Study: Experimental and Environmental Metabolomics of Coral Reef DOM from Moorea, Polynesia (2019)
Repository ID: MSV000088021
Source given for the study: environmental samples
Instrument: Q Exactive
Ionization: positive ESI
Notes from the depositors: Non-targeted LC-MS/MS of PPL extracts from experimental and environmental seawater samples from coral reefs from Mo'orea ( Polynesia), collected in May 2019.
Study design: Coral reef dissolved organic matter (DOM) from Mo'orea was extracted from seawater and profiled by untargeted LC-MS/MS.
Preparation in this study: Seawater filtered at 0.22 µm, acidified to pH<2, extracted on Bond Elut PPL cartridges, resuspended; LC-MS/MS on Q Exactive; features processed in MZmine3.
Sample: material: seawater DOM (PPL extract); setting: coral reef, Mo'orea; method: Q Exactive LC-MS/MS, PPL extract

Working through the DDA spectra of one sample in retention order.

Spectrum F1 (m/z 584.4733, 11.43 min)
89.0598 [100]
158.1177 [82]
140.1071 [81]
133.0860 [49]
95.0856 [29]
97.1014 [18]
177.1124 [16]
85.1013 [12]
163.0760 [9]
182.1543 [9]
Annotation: Composition C30H66NO9+; not identified further. Likely class: Organooxygen compounds. (p = 0.99).
Peaks:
- 85.1013: C6H13+
- 89.0598: C4H9O2+
- 95.0856: C7H11+
- 97.1014: C7H13+
- 133.0860: C6H13O3+
- 158.1177: C8H16NO2+
- 163.0760: C10H11O2+
- 177.1124: C8H17O4+
- 182.1543: C11H20NO+

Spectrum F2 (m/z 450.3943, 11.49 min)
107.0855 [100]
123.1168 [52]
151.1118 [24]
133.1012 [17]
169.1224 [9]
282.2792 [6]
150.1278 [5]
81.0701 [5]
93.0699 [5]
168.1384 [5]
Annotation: Best ion formula, uncertain: C28H52NO3+. (p = 0.81).
Peaks:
- 81.0701: C6H9+
- 93.0699: C7H9+
- 107.0855: C8H11+
- 123.1168: C9H15+
- 133.1012: C10H13+
- 150.1278: C10H16N+
- 151.1118: C10H15O+
- 168.1384: C10H18NO+
- 169.1224: C10H17O2+
- 282.2792: C18H36NO+

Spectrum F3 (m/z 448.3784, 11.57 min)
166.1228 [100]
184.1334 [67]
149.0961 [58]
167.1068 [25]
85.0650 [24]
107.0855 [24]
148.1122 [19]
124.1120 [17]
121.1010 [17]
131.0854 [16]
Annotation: Composition C28H50NO3+; not identified further. (p = 0.99).
Peaks:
- 85.0650: C5H9O+
- 107.0855: C8H11+
- 121.1010: C9H13+
- 124.1120: C8H14N+
- 131.0854: C10H11+
- 148.1122: C10H14N+
- 149.0961: C10H13O+
- 166.1228: C10H16NO+
- 167.1068: C10H15O2+
- 184.1334: C10H18NO2+

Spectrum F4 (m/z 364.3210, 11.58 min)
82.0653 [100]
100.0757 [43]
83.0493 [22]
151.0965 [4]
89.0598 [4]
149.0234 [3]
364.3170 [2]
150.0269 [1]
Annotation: Composition C23H42NO2+; not identified further. (p = 0.99).
Peaks:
- 82.0653: C5H8N+
- 83.0493: C5H7O+
- 100.0757: C5H10NO+
- 364.3170: precursor

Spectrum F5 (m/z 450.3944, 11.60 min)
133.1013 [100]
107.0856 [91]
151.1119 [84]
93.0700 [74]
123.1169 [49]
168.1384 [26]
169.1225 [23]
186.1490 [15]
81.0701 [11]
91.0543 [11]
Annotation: Composition C28H52NO3+; not identified further. (p = 0.99).
Peaks:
- 81.0701: C6H9+
- 91.0543: C7H7+
- 93.0700: C7H9+
- 107.0856: C8H11+
- 123.1169: C9H15+
- 133.1013: C10H13+
- 151.1119: C10H15O+
- 168.1384: C10H18NO+
- 169.1225: C10H17O2+
- 186.1490: C10H20NO2+

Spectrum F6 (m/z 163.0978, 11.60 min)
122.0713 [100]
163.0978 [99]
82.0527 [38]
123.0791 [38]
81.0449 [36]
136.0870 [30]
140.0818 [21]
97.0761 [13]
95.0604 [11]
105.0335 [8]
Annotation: Composition C8H11N4+; not identified further. (p = 1.00).
Peaks:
- 81.0449: C4H5N2+ (loss of C4H6N2)
- 95.0604: C5H7N2+ (loss of C3H4N2)
- 97.0761: C5H9N2+ (loss of C3H2N2)
- 122.0713: C6H8N3+ (loss of C2H3N)
- 123.0791: C6H9N3+•
- 136.0870: C7H10N3+ (loss of HCN)
- 163.0978: precursor

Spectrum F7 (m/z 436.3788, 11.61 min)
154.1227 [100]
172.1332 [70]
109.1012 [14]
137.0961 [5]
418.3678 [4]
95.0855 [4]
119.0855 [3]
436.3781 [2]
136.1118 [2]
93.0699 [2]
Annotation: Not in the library, but it fragments like FA 18:1 amide of gamma-aminobutyric acid offset by +68.0626 = +C5H8. 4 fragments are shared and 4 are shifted. So [M+H]+ of C27H49NO3. Treat the relationship as a lead only.
Peaks:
- 93.0699: C7H9+
- 95.0855: C7H11+
- 109.1012: C8H13+
- 137.0961: C9H13O+
- 154.1227: C9H16NO+
- 172.1332: C9H18NO2+
- 436.3781: precursor

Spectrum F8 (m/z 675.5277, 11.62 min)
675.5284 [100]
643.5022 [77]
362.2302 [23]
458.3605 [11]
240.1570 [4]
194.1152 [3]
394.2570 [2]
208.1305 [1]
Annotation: No annotation.

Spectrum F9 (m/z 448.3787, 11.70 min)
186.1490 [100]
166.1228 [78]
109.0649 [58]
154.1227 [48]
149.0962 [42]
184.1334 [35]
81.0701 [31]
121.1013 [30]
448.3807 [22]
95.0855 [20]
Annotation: Composition C28H50NO3+; not identified further. (p = 1.00).
Peaks:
- 81.0701: C6H9+
- 95.0855: C7H11+
- 109.0649: C7H9O+
- 121.1013: C9H13+
- 149.0962: C10H13O+
- 154.1227: C9H16NO+
- 166.1228: C10H16NO+
- 184.1334: C10H18NO2+
- 186.1490: C10H20NO2+
- 448.3807: precursor

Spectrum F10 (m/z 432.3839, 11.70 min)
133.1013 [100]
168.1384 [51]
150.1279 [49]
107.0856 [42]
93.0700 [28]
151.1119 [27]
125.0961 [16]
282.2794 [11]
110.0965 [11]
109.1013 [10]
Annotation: Composition C28H50NO2+; not identified further. (p = 1.00).
Peaks:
- 93.0700: C7H9+
- 107.0856: C8H11+
- 109.1013: C8H13+
- 110.0965: C7H12N+
- 125.0961: C8H13O+
- 133.1013: C10H13+
- 150.1279: C10H16N+
- 151.1119: C10H15O+
- 168.1384: C10H18NO+
- 282.2794: C18H36NO+

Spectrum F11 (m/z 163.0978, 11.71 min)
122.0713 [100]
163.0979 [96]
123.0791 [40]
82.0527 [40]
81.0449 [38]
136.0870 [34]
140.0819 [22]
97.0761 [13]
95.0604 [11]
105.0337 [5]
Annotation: Composition C8H11N4+; not identified further. (p = 1.00).
Peaks:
- 81.0449: C4H5N2+ (loss of C4H6N2)
- 95.0604: C5H7N2+ (loss of C3H4N2)
- 97.0761: C5H9N2+ (loss of C3H2N2)
- 122.0713: C6H8N3+ (loss of C2H3N)
- 123.0791: C6H9N3+•
- 136.0870: C7H10N3+ (loss of HCN)
- 163.0979: precursor

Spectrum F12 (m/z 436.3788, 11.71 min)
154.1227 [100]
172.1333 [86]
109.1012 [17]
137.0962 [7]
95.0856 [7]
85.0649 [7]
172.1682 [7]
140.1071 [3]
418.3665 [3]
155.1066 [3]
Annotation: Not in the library, but it fragments like FA 18:1 amide of gamma-aminobutyric acid offset by +68.0626 = +C5H8. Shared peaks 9, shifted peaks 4. Likely C27H49NO3, observed as [M+H]+. Treat the relationship as a lead only.
Peaks:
- 95.0856: C7H11+
- 109.1012: C8H13+
- 154.1227: C9H16NO+
- 155.1066: C9H15O2+
- 172.1333: C9H18NO2+

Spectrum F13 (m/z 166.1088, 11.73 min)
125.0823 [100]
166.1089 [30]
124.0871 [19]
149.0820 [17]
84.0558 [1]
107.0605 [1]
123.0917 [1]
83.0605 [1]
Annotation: Composition C7H12N5+; not identified further. (p = 1.00).
Peaks:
- 124.0871: C6H10N3+ (loss of CH2N2)
- 125.0823: C5H9N4+ (loss of C2H3N)
- 149.0820: C7H9N4+ (loss of NH3)
- 166.1089: precursor

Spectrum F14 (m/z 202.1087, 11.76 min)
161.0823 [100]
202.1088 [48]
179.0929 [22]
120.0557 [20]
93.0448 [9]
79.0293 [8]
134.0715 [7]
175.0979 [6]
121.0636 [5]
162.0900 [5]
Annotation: Composition C10H12N5+; not identified further. (p = 0.99).
Peaks:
- 79.0293: C4H3N2+
- 93.0448: C5H5N2+
- 120.0557: C6H6N3+ (loss of C4H6N2)
- 134.0715: C7H8N3+ (loss of C3H4N2)
- 161.0823: C8H9N4+ (loss of C2H3N)
- 175.0979: C9H11N4+ (loss of HCN)
- 202.1088: precursor

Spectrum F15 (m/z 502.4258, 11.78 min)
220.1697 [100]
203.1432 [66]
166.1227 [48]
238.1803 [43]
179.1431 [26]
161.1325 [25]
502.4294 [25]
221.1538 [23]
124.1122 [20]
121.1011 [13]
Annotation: C32H56NO3+; most likely C32H55NO3 as [M+H]+. No structure assigned. (p = 0.85).
Peaks:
- 121.1011: C9H13+
- 124.1122: C8H14N+
- 161.1325: C12H17+
- 166.1227: C10H16NO+
- 179.1431: C12H19O+
- 203.1432: C14H19O+
- 220.1697: C14H22NO+
- 221.1538: C14H21O2+
- 238.1803: C14H24NO2+
- 502.4294: precursor

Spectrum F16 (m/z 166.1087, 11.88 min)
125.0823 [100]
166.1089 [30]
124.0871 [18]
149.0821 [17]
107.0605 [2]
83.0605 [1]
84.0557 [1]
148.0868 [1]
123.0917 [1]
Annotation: Composition C7H12N5+; not identified further. (p = 1.00).
Peaks:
- 124.0871: C6H10N3+ (loss of CH2N2)
- 125.0823: C5H9N4+ (loss of C2H3N)
- 149.0821: C7H9N4+ (loss of NH3)
- 166.1089: precursor

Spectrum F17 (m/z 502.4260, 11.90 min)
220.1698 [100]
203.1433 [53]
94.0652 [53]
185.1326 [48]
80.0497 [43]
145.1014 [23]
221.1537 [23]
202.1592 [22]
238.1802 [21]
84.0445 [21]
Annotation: Composition C32H56NO3+; not identified further. (p = 0.94).
Peaks:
- 80.0497: C5H6N+
- 84.0445: C4H6NO+
- 94.0652: C6H8N+
- 145.1014: C11H13+
- 185.1326: C14H17+
- 202.1592: C14H20N+
- 203.1433: C14H19O+
- 220.1698: C14H22NO+
- 221.1537: C14H21O2+
- 238.1802: C14H24NO2+

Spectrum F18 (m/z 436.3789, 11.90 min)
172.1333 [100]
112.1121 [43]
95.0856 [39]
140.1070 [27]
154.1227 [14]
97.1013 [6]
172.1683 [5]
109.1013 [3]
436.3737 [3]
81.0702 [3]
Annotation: C27H50NO3+; most likely C27H49NO3 as [M+H]+. No structure assigned. (p = 0.94).
Peaks:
- 95.0856: C7H11+
- 97.1013: C7H13+
- 112.1121: C7H14N+
- 140.1070: C8H14NO+
- 154.1227: C9H16NO+
- 172.1333: C9H18NO2+
- 436.3737: precursor

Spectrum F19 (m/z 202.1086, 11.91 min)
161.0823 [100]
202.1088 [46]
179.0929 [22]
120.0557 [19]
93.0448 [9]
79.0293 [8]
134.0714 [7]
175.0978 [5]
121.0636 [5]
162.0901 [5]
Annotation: Composition C10H12N5+; not identified further. (p = 0.99).
Peaks:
- 79.0293: C4H3N2+
- 93.0448: C5H5N2+
- 120.0557: C6H6N3+ (loss of C4H6N2)
- 134.0714: C7H8N3+ (loss of C3H4N2)
- 161.0823: C8H9N4+ (loss of C2H3N)
- 175.0978: C9H11N4+ (loss of HCN)
- 202.1088: precursor

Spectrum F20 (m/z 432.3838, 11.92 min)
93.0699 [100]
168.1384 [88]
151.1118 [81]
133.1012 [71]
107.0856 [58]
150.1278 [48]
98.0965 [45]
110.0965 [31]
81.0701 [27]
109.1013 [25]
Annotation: Composition C28H50NO2+; not identified further. (p = 0.95).
Peaks:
- 81.0701: C6H9+
- 93.0699: C7H9+
- 98.0965: C6H12N+
- 107.0856: C8H11+
- 109.1013: C8H13+
- 110.0965: C7H12N+
- 133.1012: C10H13+
- 150.1278: C10H16N+
- 151.1118: C10H15O+
- 168.1384: C10H18NO+

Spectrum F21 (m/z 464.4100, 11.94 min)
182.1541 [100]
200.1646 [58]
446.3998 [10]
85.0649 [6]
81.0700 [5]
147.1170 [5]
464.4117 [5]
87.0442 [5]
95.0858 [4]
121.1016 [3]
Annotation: Composition C29H54NO3+; not identified further. (p = 0.91).
Peaks:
- 81.0700: C6H9+
- 85.0649: C5H9O+
- 87.0442: C4H7O2+
- 95.0858: C7H11+
- 147.1170: C11H15+
- 182.1541: C11H20NO+
- 200.1646: C11H22NO2+
- 446.3998: C29H52NO2+ (loss of H2O)
- 464.4117: precursor

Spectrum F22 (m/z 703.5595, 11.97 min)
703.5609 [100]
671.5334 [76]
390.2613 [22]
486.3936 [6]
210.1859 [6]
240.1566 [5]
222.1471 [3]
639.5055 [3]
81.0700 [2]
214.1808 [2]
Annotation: Unassigned.

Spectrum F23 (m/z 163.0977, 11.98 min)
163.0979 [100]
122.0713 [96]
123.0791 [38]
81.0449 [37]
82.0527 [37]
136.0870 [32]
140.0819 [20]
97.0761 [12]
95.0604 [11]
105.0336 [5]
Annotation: Composition C8H11N4+; not identified further. (p = 1.00).
Peaks:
- 81.0449: C4H5N2+ (loss of C4H6N2)
- 95.0604: C5H7N2+ (loss of C3H4N2)
- 97.0761: C5H9N2+ (loss of C3H2N2)
- 122.0713: C6H8N3+ (loss of C2H3N)
- 123.0791: C6H9N3+•
- 136.0870: C7H10N3+ (loss of HCN)
- 163.0979: precursor

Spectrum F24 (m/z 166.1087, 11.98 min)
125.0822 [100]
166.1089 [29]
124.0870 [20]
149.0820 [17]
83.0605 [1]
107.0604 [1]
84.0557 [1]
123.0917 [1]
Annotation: Composition C7H12N5+; not identified further. (p = 1.00).
Peaks:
- 124.0870: C6H10N3+ (loss of CH2N2)
- 125.0822: C5H9N4+ (loss of C2H3N)
- 149.0820: C7H9N4+ (loss of NH3)
- 166.1089: precursor

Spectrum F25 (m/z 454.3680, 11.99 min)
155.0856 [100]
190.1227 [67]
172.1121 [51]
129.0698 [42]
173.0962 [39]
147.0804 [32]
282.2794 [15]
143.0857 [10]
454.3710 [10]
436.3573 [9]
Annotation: Best ion formula, uncertain: C30H48NO2+. (p = 0.75).
Peaks:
- 129.0698: C10H9+
- 143.0857: C11H11+
- 147.0804: C10H11O+
- 155.0856: C12H11+
- 172.1121: C12H14N+
- 173.0962: C12H13O+
- 190.1227: C12H16NO+
- 282.2794: C18H36NO+
- 436.3573: C30H46NO+ (loss of H2O)
- 454.3710: precursor

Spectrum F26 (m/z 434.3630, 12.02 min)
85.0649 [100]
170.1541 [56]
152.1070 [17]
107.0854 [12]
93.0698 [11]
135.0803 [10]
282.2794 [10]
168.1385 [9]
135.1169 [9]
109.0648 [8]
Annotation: Composition C27H48NO3+; not identified further. (p = 0.91).
Peaks:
- 85.0649: C5H9O+
- 93.0698: C7H9+
- 107.0854: C8H11+
- 109.0648: C7H9O+
- 135.0803: C9H11O+
- 135.1169: C10H15+
- 152.1070: C9H14NO+
- 168.1385: C10H18NO+
- 170.1541: C10H20NO+
- 282.2794: C18H36NO+

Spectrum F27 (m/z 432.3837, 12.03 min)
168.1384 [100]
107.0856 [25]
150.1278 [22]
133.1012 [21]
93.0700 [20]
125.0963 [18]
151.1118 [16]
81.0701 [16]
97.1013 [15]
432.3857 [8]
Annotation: Composition C28H50NO2+; not identified further. (p = 1.00).
Peaks:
- 81.0701: C6H9+
- 93.0700: C7H9+
- 97.1013: C7H13+
- 107.0856: C8H11+
- 125.0963: C8H13O+
- 133.1012: C10H13+
- 150.1278: C10H16N+
- 151.1118: C10H15O+
- 168.1384: C10H18NO+
- 432.3857: precursor

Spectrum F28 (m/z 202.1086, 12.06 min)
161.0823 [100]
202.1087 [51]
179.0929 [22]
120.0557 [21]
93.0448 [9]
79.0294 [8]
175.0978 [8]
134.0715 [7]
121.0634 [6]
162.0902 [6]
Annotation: Composition C10H12N5+; not identified further. (p = 0.99).
Peaks:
- 79.0294: C4H3N2+
- 93.0448: C5H5N2+
- 120.0557: C6H6N3+ (loss of C4H6N2)
- 134.0715: C7H8N3+ (loss of C3H4N2)
- 161.0823: C8H9N4+ (loss of C2H3N)
- 175.0978: C9H11N4+ (loss of HCN)
- 202.1087: precursor

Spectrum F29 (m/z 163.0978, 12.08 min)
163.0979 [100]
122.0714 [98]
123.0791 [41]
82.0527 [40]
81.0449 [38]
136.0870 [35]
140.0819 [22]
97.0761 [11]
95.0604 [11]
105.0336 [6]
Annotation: Composition C8H11N4+; not identified further. (p = 1.00).
Peaks:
- 81.0449: C4H5N2+ (loss of C4H6N2)
- 95.0604: C5H7N2+ (loss of C3H4N2)
- 97.0761: C5H9N2+ (loss of C3H2N2)
- 122.0714: C6H8N3+ (loss of C2H3N)
- 123.0791: C6H9N3+•
- 136.0870: C7H10N3+ (loss of HCN)
- 163.0979: precursor

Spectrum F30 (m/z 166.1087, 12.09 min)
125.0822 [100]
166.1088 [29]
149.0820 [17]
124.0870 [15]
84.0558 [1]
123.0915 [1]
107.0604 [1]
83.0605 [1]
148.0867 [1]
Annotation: Composition C7H12N5+; not identified further. (p = 1.00).
Peaks:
- 124.0870: C6H10N3+ (loss of CH2N2)
- 125.0822: C5H9N4+ (loss of C2H3N)
- 149.0820: C7H9N4+ (loss of NH3)
- 166.1088: precursor

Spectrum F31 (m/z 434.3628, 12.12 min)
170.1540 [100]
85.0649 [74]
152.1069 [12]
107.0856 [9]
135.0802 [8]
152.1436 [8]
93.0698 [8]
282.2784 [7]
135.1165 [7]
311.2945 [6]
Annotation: Composition C27H48NO3+; not identified further. (p = 0.91).
Peaks:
- 85.0649: C5H9O+
- 93.0698: C7H9+
- 107.0856: C8H11+
- 135.0802: C9H11O+
- 135.1165: C10H15+
- 152.1069: C9H14NO+
- 152.1436: C10H18N+
- 170.1540: C10H20NO+
- 282.2784: C18H36NO+
- 311.2945: C20H39O2+

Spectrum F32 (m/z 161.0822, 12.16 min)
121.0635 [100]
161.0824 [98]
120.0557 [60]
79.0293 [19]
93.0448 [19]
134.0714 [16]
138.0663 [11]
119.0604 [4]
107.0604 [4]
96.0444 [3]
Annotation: Composition C8H9N4+; not identified further. (p = 1.00).
Peaks:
- 79.0293: C4H3N2+ (loss of C4H6N2)
- 93.0448: C5H5N2+ (loss of C3H4N2)
- 120.0557: C6H6N3+ (loss of C2H3N)
- 121.0635: C6H7N3+•
- 134.0714: C7H8N3+ (loss of HCN)
- 161.0824: precursor

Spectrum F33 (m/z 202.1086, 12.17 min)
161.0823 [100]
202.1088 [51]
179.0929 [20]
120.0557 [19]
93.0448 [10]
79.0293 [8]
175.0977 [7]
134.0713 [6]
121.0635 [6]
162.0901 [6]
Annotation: Composition C10H12N5+; not identified further. (p = 0.99).
Peaks:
- 79.0293: C4H3N2+
- 93.0448: C5H5N2+
- 120.0557: C6H6N3+ (loss of C4H6N2)
- 134.0713: C7H8N3+ (loss of C3H4N2)
- 161.0823: C8H9N4+ (loss of C2H3N)
- 175.0977: C9H11N4+ (loss of HCN)
- 202.1088: precursor

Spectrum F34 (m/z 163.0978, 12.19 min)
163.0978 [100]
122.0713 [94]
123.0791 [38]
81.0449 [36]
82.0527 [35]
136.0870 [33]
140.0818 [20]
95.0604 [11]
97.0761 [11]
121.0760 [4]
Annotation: Composition C8H11N4+; not identified further. (p = 1.00).
Peaks:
- 81.0449: C4H5N2+ (loss of C4H6N2)
- 95.0604: C5H7N2+ (loss of C3H4N2)
- 97.0761: C5H9N2+ (loss of C3H2N2)
- 121.0760: C7H9N2+ (loss of CH2N2)
- 122.0713: C6H8N3+ (loss of C2H3N)
- 123.0791: C6H9N3+•
- 136.0870: C7H10N3+ (loss of HCN)
- 163.0978: precursor

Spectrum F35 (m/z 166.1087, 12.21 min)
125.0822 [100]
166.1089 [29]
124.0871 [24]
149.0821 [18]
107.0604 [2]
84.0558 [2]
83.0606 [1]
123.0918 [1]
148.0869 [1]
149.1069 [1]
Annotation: Composition C7H12N5+; not identified further. (p = 1.00).
Peaks:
- 124.0871: C6H10N3+ (loss of CH2N2)
- 125.0822: C5H9N4+ (loss of C2H3N)
- 149.0821: C7H9N4+ (loss of NH3)
- 166.1089: precursor

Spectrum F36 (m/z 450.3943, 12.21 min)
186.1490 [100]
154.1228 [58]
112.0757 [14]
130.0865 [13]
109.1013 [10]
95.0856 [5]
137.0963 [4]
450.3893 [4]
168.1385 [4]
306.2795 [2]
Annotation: Composition C28H52NO3+; not identified further. Likely class: Fatty Acyls. (p = 1.00).
Peaks:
- 95.0856: C7H11+
- 109.1013: C8H13+
- 112.0757: C6H10NO+
- 130.0865: C6H12NO2+
- 137.0963: C9H13O+
- 154.1228: C9H16NO+
- 168.1385: C10H18NO+
- 186.1490: C10H20NO2+
- 450.3893: precursor

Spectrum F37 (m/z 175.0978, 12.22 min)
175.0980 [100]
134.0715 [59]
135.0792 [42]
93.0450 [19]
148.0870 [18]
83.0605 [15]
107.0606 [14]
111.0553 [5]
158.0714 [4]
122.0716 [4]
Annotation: Composition C9H11N4+; not identified further. (p = 0.97).
Peaks:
- 83.0605: C4H7N2+ (loss of C5H4N2)
- 93.0450: C5H5N2+ (loss of C4H6N2)
- 107.0606: C6H7N2+ (loss of C3H4N2)
- 122.0716: C6H8N3+ (loss of C3H3N)
- 134.0715: C7H8N3+ (loss of C2H3N)
- 135.0792: C7H9N3+•
- 148.0870: C8H10N3+ (loss of HCN)
- 158.0714: C9H8N3+ (loss of NH3)
- 175.0980: precursor

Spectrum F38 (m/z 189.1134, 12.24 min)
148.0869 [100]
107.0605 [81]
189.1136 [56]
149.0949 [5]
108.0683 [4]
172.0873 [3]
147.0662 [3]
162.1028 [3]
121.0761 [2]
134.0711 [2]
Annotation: Composition C10H13N4+; not identified further. (p = 0.99).
Peaks:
- 107.0605: C6H7N2+ (loss of C4H6N2)
- 148.0869: C8H10N3+ (loss of C2H3N)
- 189.1136: precursor
